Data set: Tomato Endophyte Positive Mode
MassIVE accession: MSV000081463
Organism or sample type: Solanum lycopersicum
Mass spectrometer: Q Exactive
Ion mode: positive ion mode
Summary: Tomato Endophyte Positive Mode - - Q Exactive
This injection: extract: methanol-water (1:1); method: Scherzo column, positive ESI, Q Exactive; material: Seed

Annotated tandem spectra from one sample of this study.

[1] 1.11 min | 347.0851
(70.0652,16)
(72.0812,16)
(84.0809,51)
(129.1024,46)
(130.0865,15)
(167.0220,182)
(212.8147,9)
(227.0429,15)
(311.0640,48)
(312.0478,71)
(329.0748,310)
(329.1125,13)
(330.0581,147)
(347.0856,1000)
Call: C11H20KN2O8+; most likely C11H20N2O8 as [M+K]+. No structure assigned. This ion alone may not settle the call.
Peak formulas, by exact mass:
70.0652 = C4H8N+
72.0812 = C4H10N+
84.0809 = C5H10N+
129.1024 = C6H13N2O+
130.0865 = C6H12NO2+
167.0220 = C5H8KN2O2+
227.0429 = C7H12KN2O4+
311.0640 = C11H16KN2O6+
312.0478 = C11H15KNO7+
329.0748 = C11H18KN2O7+
330.0581 = C11H17KNO8+
347.0856 = C11H20KN2O8+ (precursor)

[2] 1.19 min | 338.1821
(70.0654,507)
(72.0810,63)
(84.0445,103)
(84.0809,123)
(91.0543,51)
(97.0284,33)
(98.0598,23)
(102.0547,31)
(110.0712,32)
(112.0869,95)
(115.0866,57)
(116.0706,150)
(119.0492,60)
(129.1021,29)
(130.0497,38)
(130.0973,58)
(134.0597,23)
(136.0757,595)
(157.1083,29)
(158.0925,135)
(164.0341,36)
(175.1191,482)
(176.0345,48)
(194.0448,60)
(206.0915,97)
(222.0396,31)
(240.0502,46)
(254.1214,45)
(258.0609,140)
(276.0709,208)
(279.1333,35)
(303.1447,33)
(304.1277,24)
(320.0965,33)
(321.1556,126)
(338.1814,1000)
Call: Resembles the [M+H]+ spectrum of 2-(2-amino-3-phenylpropanamido)-5-carbamimidamidopentanoic acid (N=C(N)NCCCC(NC(=O)C(N)Cc1ccccc1)C(=O)O, m/z 322.1874); the precursor differs by +O. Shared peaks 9, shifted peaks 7. Formula C15H23N5O4, [M+H]+. Treat the relationship as a lead only.
Peak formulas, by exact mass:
70.0654 = C4H8N+
72.0810 = C4H10N+
112.0869 = C5H10N3+
115.0866 = C5H11N2O+
116.0706 = C5H10NO2+
119.0492 = C8H7O+
130.0973 = C5H12N3O+
136.0757 = C8H10NO+
157.1083 = C6H13N4O+
158.0925 = C6H12N3O2+
175.1191 = C6H15N4O2+
279.1333 = C14H19N2O4+
303.1447 = C15H19N4O3+
321.1556 = C15H21N4O4+
338.1814 = C15H24N5O4+ (precursor)

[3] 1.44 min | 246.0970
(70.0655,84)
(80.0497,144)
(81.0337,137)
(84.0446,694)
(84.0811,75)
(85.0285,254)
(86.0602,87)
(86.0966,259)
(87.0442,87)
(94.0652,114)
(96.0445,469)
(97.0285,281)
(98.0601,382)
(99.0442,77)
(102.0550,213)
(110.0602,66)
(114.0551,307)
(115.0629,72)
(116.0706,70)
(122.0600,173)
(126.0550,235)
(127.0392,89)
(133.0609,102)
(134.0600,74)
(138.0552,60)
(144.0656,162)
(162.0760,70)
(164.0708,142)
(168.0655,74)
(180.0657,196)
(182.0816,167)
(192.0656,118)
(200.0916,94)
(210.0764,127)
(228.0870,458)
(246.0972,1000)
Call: The ion is C10H16NO6+.
Peak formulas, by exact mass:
70.0655 = C4H8N+
80.0497 = C5H6N+
81.0337 = C5H5O+
84.0446 = C4H6NO+
84.0811 = C5H10N+
85.0285 = C4H5O2+
86.0602 = C4H8NO+
86.0966 = C5H12N+
87.0442 = C4H7O2+
94.0652 = C6H8N+
96.0445 = C5H6NO+
97.0285 = C5H5O2+
98.0601 = C5H8NO+
99.0442 = C5H7O2+
102.0550 = C4H8NO2+
110.0602 = C6H8NO+
114.0551 = C5H8NO2+
116.0706 = C5H10NO2+
122.0600 = C7H8NO+
126.0550 = C6H8NO2+
127.0392 = C6H7O3+
134.0600 = C8H8NO+
138.0552 = C7H8NO2+
144.0656 = C6H10NO3+
162.0760 = C6H12NO4+
164.0708 = C9H10NO2+
168.0655 = C8H10NO3+
180.0657 = C9H10NO3+
182.0816 = C9H12NO3+
192.0656 = C10H10NO3+
200.0916 = C9H14NO4+
210.0764 = C10H12NO4+
228.0870 = C10H14NO5+
246.0972 = C10H16NO6+ (precursor)

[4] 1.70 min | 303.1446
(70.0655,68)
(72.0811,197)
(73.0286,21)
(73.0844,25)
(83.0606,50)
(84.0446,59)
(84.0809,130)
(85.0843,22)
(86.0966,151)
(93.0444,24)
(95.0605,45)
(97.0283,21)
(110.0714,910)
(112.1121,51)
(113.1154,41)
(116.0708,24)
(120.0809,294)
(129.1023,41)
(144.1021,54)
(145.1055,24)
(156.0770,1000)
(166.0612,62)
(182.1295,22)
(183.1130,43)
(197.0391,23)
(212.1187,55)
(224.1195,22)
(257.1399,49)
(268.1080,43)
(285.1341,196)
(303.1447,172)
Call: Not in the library, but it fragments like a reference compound (O=C(Cc1ccccc1)NC(Cc1cnc[nH]1)C(=O)O) offset by +29.0265 = +CH3N. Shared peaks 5, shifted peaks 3. Ion C15H19N4O3+, neutral C15H18N4O3. The link is tentative.
Peak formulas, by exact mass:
83.0606 = C4H7N2+
93.0444 = C5H5N2+
95.0605 = C5H7N2+
110.0714 = C5H8N3+
120.0809 = C8H10N+
156.0770 = C6H10N3O2+
257.1399 = C14H17N4O+
285.1341 = C15H17N4O2+
303.1447 = C15H19N4O3+ (precursor)

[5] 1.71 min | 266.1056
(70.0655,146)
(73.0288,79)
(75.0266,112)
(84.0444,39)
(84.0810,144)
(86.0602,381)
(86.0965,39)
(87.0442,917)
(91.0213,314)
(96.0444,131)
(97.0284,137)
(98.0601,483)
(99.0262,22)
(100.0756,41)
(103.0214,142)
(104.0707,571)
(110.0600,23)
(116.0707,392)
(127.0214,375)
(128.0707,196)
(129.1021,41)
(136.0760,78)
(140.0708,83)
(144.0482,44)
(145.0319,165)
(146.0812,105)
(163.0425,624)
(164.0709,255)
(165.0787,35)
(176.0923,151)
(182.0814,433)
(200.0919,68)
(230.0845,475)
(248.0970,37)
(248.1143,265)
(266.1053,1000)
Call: C10H20NO5S+; most likely C10H19NO5S as [M+H]+. No structure assigned.
Peak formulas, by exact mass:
70.0655 = C4H8N+
73.0288 = C3H5O2+
75.0266 = C3H7S+
84.0444 = C4H6NO+
84.0810 = C5H10N+
86.0602 = C4H8NO+
86.0965 = C5H12N+
87.0442 = C4H7O2+
91.0213 = C3H7OS+
96.0444 = C5H6NO+
97.0284 = C5H5O2+
98.0601 = C5H8NO+
100.0756 = C5H10NO+
103.0214 = C4H7OS+
104.0707 = C4H10NO2+
116.0707 = C5H10NO2+
127.0214 = C6H7OS+
128.0707 = C6H10NO2+
136.0760 = C8H10NO+
140.0708 = C7H10NO2+
144.0482 = C6H10NOS+
145.0319 = C6H9O2S+
146.0812 = C6H12NO3+
163.0425 = C6H11O3S+
164.0709 = C9H10NO2+
176.0923 = C7H14NO4+
182.0814 = C9H12NO3+
200.0919 = C9H14NO4+
230.0845 = C10H16NO3S+
266.1053 = C10H20NO5S+ (precursor)

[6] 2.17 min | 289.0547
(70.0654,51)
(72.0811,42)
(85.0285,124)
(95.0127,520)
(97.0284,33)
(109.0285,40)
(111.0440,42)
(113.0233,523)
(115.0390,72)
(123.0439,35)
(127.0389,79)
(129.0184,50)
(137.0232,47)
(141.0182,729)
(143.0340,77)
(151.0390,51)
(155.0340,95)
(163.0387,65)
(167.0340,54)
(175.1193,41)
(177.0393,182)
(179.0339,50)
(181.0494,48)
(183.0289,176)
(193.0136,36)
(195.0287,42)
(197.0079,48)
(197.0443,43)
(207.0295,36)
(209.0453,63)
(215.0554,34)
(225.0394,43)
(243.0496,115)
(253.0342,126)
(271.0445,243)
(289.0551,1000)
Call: The ion is C11H13O9+.
Peak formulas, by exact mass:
85.0285 = C4H5O2+
95.0127 = C5H3O2+
97.0284 = C5H5O2+
109.0285 = C6H5O2+
111.0440 = C6H7O2+
113.0233 = C5H5O3+
115.0390 = C5H7O3+
123.0439 = C7H7O2+
127.0389 = C6H7O3+
129.0184 = C5H5O4+
137.0232 = C7H5O3+
141.0182 = C6H5O4+
143.0340 = C6H7O4+
151.0390 = C8H7O3+
155.0340 = C7H7O4+
163.0387 = C9H7O3+
167.0340 = C8H7O4+
177.0393 = C6H9O6+
179.0339 = C9H7O4+
181.0494 = C9H9O4+
183.0289 = C8H7O5+
193.0136 = C9H5O5+
195.0287 = C9H7O5+
197.0079 = C8H5O6+
197.0443 = C9H9O5+
207.0295 = C10H7O5+
209.0453 = C10H9O5+
215.0554 = C9H11O6+
225.0394 = C10H9O6+
243.0496 = C10H11O7+
253.0342 = C11H9O7+
271.0445 = C11H11O8+
289.0551 = C11H13O9+ (precursor)

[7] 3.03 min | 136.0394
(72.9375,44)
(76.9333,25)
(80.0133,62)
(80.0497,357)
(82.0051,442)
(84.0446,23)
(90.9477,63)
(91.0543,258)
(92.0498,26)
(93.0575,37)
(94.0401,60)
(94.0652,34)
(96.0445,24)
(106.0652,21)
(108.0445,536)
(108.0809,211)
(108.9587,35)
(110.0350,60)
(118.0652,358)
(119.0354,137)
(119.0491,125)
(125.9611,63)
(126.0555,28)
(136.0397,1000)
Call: The ion is C7H6NO2+.
Peak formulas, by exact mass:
80.0133 = C4H2NO+
80.0497 = C5H6N+
82.0051 = C4H2O2+•
92.0498 = C6H6N+
108.0445 = C6H6NO+
136.0397 = C7H6NO2+ (precursor)

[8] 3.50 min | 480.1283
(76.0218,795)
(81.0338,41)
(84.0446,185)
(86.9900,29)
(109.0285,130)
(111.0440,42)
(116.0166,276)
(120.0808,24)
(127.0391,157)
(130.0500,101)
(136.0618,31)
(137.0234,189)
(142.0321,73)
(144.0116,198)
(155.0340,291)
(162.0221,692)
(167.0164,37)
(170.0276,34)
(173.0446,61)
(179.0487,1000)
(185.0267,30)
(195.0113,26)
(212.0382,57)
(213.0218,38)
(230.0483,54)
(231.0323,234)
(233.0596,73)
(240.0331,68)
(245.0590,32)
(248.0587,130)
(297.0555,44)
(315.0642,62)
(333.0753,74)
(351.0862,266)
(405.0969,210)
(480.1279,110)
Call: C17H26N3O11S+; most likely C17H25N3O11S as [M+H]+. No structure assigned.
Peak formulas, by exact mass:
76.0218 = C2H6NS+
81.0338 = C5H5O+
84.0446 = C4H6NO+
109.0285 = C6H5O2+
111.0440 = C6H7O2+
116.0166 = C4H6NOS+
127.0391 = C6H7O3+
130.0500 = C5H8NO3+
137.0234 = C7H5O3+
142.0321 = C6H8NOS+
144.0116 = C5H6NO2S+
155.0340 = C7H7O4+
162.0221 = C5H8NO3S+
173.0446 = C7H9O5+
212.0382 = C9H10NO3S+
230.0483 = C9H12NO4S+
231.0323 = C9H11O5S+
240.0331 = C10H10NO4S+
248.0587 = C9H14NO5S+
297.0555 = C8H13N2O10+
315.0642 = C12H15N2O6S+
333.0753 = C12H17N2O7S+
351.0862 = C12H19N2O8S+
405.0969 = C15H21N2O9S+
480.1279 = C17H26N3O11S+ (precursor)

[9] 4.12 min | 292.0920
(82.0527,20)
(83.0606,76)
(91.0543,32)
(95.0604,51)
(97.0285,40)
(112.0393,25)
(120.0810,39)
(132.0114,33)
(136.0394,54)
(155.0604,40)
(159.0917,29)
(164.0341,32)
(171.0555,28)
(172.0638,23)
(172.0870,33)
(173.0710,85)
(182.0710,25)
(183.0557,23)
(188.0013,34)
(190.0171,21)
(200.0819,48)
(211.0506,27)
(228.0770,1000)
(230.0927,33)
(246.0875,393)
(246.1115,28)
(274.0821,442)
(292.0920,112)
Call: C13H14N3O5+; most likely C13H13N3O5 as [M+H]+. No structure assigned. Likely class: Carboxylic acids and derivatives.
Peak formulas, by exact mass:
83.0606 = C4H7N2+
95.0604 = C5H7N2+
97.0285 = C5H5O2+
136.0394 = C7H6NO2+
155.0604 = C10H7N2+
173.0710 = C10H9N2O+
200.0819 = C11H10N3O+
228.0770 = C12H10N3O2+
246.0875 = C12H12N3O3+
274.0821 = C13H12N3O4+
292.0920 = C13H14N3O5+ (precursor)

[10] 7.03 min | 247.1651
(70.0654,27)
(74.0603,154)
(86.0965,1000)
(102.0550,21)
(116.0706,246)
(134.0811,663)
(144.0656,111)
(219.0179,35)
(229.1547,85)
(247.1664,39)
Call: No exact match. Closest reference: Leu-Glu, CC(C)CC(N)C(=O)NC(CCC(=O)O)C(=O)O ([M+H]+ 261.1445), shifted by -13.9793 (+H2 -O). 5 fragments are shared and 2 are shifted. That gives C11H22N2O4 ([M+H]+). The scaffold is a hypothesis.
Peak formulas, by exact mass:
70.0654 = C4H8N+
86.0965 = C5H12N+
102.0550 = C4H8NO2+
116.0706 = C5H10NO2+
134.0811 = C5H12NO3+
229.1547 = C11H21N2O3+
247.1664 = C11H23N2O4+ (precursor)

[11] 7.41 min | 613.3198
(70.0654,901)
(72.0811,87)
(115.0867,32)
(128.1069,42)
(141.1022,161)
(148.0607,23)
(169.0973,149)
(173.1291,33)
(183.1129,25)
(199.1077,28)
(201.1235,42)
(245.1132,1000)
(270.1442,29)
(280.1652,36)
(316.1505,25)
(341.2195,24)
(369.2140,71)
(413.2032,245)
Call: C27H45N6O10+; most likely C27H44N6O10 as [M+H]+. No structure assigned.
Possible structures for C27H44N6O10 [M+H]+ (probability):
CC(NC(=O)C1CCCN1C(=O)C(NC(=O)C(N)C(C)C)C(C)O)C(=O)N1CCCC1C(=O)NC(CCC(=O)O)C(=O)O (in silico) (10%)
none of these (90%)
Peak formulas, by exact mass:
70.0654 = C4H8N+
72.0811 = C4H10N+
128.1069 = C7H14NO+
141.1022 = C7H13N2O+
169.0973 = C8H13N2O2+
201.1235 = C9H17N2O3+
245.1132 = C10H17N2O5+
369.2140 = C17H29N4O5+
413.2032 = C18H29N4O7+

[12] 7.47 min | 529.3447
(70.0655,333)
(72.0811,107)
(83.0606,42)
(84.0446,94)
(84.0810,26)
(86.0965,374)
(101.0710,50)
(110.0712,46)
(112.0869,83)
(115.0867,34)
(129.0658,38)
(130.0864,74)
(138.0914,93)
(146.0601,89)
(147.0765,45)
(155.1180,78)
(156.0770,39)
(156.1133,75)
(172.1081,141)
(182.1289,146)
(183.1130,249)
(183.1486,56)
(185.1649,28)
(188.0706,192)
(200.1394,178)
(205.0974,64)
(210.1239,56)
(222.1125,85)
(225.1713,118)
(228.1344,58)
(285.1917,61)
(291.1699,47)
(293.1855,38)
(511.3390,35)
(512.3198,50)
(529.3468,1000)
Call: C23H45N8O6+; most likely C23H44N8O6 as [M+H]+. No structure assigned.
Peak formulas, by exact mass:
70.0655 = C4H8N+
72.0811 = C4H10N+
83.0606 = C4H7N2+
84.0446 = C4H6NO+
84.0810 = C5H10N+
86.0965 = C5H12N+
101.0710 = C4H9N2O+
110.0712 = C5H8N3+
112.0869 = C5H10N3+
115.0867 = C5H11N2O+
129.0658 = C5H9N2O2+
130.0864 = C6H12NO2+
138.0914 = C8H12NO+
146.0601 = C9H8NO+
147.0765 = C5H11N2O3+
155.1180 = C8H15N2O+
156.0770 = C6H10N3O2+
156.1133 = C7H14N3O+
172.1081 = C7H14N3O2+
182.1289 = C9H16N3O+
183.1130 = C9H15N2O2+
183.1486 = C10H19N2O+
185.1649 = C10H21N2O+
188.0706 = C11H10NO2+
200.1394 = C9H18N3O2+
205.0974 = C11H13N2O2+
210.1239 = C10H16N3O2+
222.1125 = C12H16NO3+
225.1713 = C11H21N4O+
228.1344 = C10H18N3O3+
285.1917 = C13H25N4O3+
291.1699 = C16H23N2O3+
293.1855 = C16H25N2O3+
512.3198 = C23H42N7O6+
529.3468 = C23H45N8O6+ (precursor)

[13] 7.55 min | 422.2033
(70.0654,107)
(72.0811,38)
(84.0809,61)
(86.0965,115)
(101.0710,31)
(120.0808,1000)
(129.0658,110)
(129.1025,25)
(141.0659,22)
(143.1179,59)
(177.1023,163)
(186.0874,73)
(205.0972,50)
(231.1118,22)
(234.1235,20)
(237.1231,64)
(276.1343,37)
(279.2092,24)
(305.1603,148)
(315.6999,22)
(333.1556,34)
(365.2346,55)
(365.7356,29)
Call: C19H28N5O6+; most likely C19H27N5O6 as [M+H]+. No structure assigned. Likely class: Polypeptides.
Peak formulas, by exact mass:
70.0654 = C4H8N+
84.0809 = C5H10N+
86.0965 = C5H12N+
120.0808 = C8H10N+
129.0658 = C5H9N2O2+
143.1179 = C7H15N2O+
177.1023 = C10H13N2O+
186.0874 = C7H12N3O3+
205.0972 = C11H13N2O2+
237.1231 = C12H17N2O3+
305.1603 = C15H21N4O3+

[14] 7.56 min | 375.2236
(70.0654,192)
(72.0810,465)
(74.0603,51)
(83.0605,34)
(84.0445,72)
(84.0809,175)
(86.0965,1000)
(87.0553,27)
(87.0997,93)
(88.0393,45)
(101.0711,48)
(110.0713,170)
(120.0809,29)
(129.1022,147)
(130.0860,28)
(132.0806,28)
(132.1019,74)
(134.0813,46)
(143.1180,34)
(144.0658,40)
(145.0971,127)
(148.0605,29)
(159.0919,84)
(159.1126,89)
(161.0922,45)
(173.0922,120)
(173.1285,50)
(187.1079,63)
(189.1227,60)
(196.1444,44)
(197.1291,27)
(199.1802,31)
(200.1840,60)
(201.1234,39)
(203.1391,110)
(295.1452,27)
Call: C16H31N4O6+; most likely C16H30N4O6 as [M+H]+. No structure assigned.
Peak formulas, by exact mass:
70.0654 = C4H8N+
72.0810 = C4H10N+
74.0603 = C3H8NO+
84.0445 = C4H6NO+
84.0809 = C5H10N+
86.0965 = C5H12N+
88.0393 = C3H6NO2+
101.0711 = C4H9N2O+
110.0713 = C5H8N3+
129.1022 = C6H13N2O+
132.1019 = C6H14NO2+
134.0813 = C5H12NO3+
145.0971 = C6H13N2O2+
159.0919 = C10H11N2+
159.1126 = C7H15N2O2+
161.0922 = C6H13N2O3+
173.0922 = C7H13N2O3+
173.1285 = C8H17N2O2+
187.1079 = C8H15N2O3+
189.1227 = C8H17N2O3+
196.1444 = C10H18N3O+
203.1391 = C9H19N2O3+

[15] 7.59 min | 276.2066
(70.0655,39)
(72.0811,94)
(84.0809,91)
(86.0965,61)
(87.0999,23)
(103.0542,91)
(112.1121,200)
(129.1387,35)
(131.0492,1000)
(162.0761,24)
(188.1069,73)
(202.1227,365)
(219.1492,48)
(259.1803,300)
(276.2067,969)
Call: C16H26N3O+; most likely C16H25N3O as [M+H]+. No structure assigned.
Possible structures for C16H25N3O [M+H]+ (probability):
N-[4-(3-aminopropylamino)butyl]-3-phenylprop-2-enamide, NCCCNCCCCNC(=O)C=Cc1ccccc1 (in silico) (22%)
none of these (78%)
Peak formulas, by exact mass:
72.0811 = C4H10N+
84.0809 = C5H10N+
86.0965 = C5H12N+
103.0542 = C8H7+
112.1121 = C7H14N+
131.0492 = C9H7O+
188.1069 = C12H14NO+
202.1227 = C13H16NO+
219.1492 = C13H19N2O+
259.1803 = C16H23N2O+
276.2067 = C16H26N3O+ (precursor)

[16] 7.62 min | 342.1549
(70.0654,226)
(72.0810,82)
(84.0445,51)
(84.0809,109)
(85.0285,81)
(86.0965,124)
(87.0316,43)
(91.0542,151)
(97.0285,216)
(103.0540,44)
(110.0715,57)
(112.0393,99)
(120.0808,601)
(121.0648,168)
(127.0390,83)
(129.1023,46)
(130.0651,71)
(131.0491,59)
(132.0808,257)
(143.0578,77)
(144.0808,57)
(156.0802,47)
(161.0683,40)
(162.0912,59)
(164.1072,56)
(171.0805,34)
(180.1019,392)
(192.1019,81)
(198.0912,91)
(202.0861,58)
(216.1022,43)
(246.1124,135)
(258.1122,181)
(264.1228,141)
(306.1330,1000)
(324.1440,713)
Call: C16H24NO7+; most likely C16H23NO7 as [M+H]+. No structure assigned.
Possible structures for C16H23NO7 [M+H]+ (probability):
COC(=O)C(Cc1ccccc1)NCC(=O)C(O)C(O)C(O)CO (20%)
COC(=O)C(Cc1ccccc1)NCC1(O)OC(CO)C(O)C1O (in silico) (6%)
none of these (74%)
Peak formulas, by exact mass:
70.0654 = C4H8N+
72.0810 = C4H10N+
84.0445 = C4H6NO+
84.0809 = C5H10N+
85.0285 = C4H5O2+
86.0965 = C5H12N+
91.0542 = C7H7+
97.0285 = C5H5O2+
103.0540 = C8H7+
112.0393 = C5H6NO2+
120.0808 = C8H10N+
121.0648 = C8H9O+
127.0390 = C6H7O3+
130.0651 = C9H8N+
131.0491 = C9H7O+
132.0808 = C9H10N+
144.0808 = C10H10N+
156.0802 = C11H10N+
162.0912 = C10H12NO+
164.1072 = C10H14NO+
180.1019 = C10H14NO2+
192.1019 = C11H14NO2+
198.0912 = C13H12NO+
216.1022 = C13H14NO2+
246.1124 = C14H16NO3+
258.1122 = C15H16NO3+
264.1228 = C14H18NO4+
306.1330 = C16H20NO5+
324.1440 = C16H22NO6+

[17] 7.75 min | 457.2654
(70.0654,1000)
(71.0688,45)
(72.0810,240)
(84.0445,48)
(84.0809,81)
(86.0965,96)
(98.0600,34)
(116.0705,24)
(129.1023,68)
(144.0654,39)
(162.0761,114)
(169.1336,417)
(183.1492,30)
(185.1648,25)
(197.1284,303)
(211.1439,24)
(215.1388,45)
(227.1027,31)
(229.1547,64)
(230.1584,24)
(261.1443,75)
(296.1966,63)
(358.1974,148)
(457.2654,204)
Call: C21H37N4O7+; most likely C21H36N4O7 as [M+H]+. No structure assigned.
Peak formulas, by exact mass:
70.0654 = C4H8N+
72.0810 = C4H10N+
84.0445 = C4H6NO+
84.0809 = C5H10N+
86.0965 = C5H12N+
129.1023 = C6H13N2O+
162.0761 = C6H12NO4+
169.1336 = C9H17N2O+
197.1284 = C10H17N2O2+
215.1388 = C10H19N2O3+
229.1547 = C11H21N2O3+
261.1443 = C11H21N2O5+
296.1966 = C15H26N3O3+
358.1974 = C16H28N3O6+
457.2654 = C21H37N4O7+ (precursor)

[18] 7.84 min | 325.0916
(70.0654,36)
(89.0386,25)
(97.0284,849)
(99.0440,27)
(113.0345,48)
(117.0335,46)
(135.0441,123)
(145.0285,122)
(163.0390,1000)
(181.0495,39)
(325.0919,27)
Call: The ion is C15H17O8+. This ion alone may not settle the call.
Peak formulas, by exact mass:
97.0284 = C5H5O2+
117.0335 = C8H5O+
135.0441 = C8H7O2+
145.0285 = C9H5O2+
163.0390 = C9H7O3+
325.0919 = C15H17O8+ (precursor)
